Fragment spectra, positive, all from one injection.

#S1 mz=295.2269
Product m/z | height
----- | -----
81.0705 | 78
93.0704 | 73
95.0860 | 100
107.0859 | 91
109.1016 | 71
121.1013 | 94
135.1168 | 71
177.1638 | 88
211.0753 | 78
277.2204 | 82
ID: Composition C18H31O3+; not identified further. Confidence 1.00. RT = 259 s.
Fragment ions: 81.0705 C6H9+; 93.0704 C7H9+; 95.0860 C7H11+; 107.0859 C8H11+; 109.1016 C8H13+; 121.1013 C9H13+; 135.1168 C10H15+; 177.1638 C13H21+

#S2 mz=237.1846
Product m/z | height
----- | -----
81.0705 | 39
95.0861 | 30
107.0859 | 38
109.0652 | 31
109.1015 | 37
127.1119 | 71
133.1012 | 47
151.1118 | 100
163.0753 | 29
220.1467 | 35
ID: Composition C15H25O2+; not identified further. Confidence 1.00. RT = 264 s.
Fragment ions: 81.0705 C6H9+; 95.0861 C7H11+; 107.0859 C8H11+; 109.0652 C7H9O+; 109.1015 C8H13+; 127.1119 C8H15O+; 151.1118 C10H15O+ (loss of C5H10O)

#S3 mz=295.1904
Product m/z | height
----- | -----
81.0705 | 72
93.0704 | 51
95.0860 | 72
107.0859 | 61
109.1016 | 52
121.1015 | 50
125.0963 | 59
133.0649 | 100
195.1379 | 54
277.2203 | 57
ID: Likely formula C17H26O4 ([M+H]+, ion C17H27O4+). Confidence 0.81. RT = 266 s.
Fragment ions: 81.0705 C6H9+; 93.0704 C7H9+; 95.0860 C7H11+; 107.0859 C8H11+; 109.1016 C8H13+; 121.1015 C9H13+; 125.0963 C8H13O+; 133.0649 C9H9O+; 195.1379 C12H19O2+

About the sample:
Listed for the study as a whole: Homo sapiens, environmental samples
Acquired on: Orbitrap (Q-Exactive)
Preparation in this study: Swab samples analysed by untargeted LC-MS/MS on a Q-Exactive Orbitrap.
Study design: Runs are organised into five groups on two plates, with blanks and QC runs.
Material: swab
